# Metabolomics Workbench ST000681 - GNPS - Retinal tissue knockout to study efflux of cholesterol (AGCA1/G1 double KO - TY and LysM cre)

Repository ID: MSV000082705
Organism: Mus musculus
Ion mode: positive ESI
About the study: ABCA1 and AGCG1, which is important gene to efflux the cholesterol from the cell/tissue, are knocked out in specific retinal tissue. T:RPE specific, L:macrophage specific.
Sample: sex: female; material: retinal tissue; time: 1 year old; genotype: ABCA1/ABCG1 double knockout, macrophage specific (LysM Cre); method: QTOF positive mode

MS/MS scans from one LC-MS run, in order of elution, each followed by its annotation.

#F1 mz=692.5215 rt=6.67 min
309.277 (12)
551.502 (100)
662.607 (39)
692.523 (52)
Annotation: phosphatidylethanolamine; PE 32:0; C37H74NO8P; [M+H]+.
Peak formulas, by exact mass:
551.502 C35H67O4+
692.523 precursor

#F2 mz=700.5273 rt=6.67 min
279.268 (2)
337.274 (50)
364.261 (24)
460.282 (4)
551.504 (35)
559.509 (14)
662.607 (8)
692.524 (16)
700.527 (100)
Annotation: C39H75NO7P+; most likely C39H74NO7P as [M+H]+. No structure assigned. Class: Glycerophospholipids. Estimated probability 0.99.
Peak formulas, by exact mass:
279.268 C19H35O+
337.274 C21H37O3+
364.261 C18H39NO4P+
460.282 C23H43NO6P+
551.504 C35H67O4+
559.509 C37H67O3+
700.527 precursor

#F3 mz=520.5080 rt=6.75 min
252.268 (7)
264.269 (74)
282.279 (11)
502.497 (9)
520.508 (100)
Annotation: Ion formula C34H66NO2+; adduct and structure open. Class: Sphingolipids. Estimated probability 1.00.
Peak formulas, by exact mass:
252.268 C17H34N+
264.269 C18H34N+
282.279 C18H36NO+
502.497 C34H64NO+
520.508 precursor

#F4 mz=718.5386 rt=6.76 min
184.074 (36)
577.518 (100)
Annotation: Ion formula C39H77NO8P+; adduct and structure open. Estimated probability 1.00.
Peak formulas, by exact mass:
184.074 C5H15NO4P+
577.518 C37H69O4+

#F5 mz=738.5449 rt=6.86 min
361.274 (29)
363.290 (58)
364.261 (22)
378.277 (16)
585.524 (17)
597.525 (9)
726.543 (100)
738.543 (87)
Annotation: C42H77NO7P+; most likely C42H76NO7P as [M+H]+. No structure assigned. Class: Glycerophospholipids. Estimated probability 0.94.
Peak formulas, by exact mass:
361.274 C23H37O3+
363.290 C23H39O3+
364.261 C18H39NO4P+
378.277 C19H41NO4P+
585.524 C39H69O3+
597.525 C40H69O3+
738.543 precursor

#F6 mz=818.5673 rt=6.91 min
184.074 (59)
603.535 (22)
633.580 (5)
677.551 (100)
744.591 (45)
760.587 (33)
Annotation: Ion formula C47H81NO8P+; adduct and structure open. Class: Glycerophospholipids. Estimated probability 0.92.
Peak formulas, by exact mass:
184.074 C5H15NO4P+
603.535 C39H71O4+
633.580 C41H77O4+
677.551 C45H73O4+

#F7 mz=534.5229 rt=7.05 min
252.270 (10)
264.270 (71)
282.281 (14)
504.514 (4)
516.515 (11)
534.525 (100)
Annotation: Ion formula C35H68NO2+; adduct and structure open. Class: Sphingolipids. Estimated probability 1.00.
Peak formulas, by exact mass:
252.270 C17H34N+
264.270 C18H34N+
282.281 C18H36NO+
504.514 C34H66NO+
516.515 C35H66NO+
534.525 precursor

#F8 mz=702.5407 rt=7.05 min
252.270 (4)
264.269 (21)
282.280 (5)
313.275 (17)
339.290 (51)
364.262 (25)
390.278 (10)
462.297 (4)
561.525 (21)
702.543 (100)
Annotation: C39H77NO7P+; most likely C39H76NO7P as [M+H]+. No structure assigned. Class: Glycerophospholipids. Estimated probability 0.98.
Peak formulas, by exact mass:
252.270 C17H34N+
264.269 C18H34N+
282.280 C18H36NO+
313.275 C19H37O3+
339.290 C21H39O3+
390.278 C20H41NO4P+
462.297 C23H45NO6P+
561.525 C37H69O3+
702.543 precursor
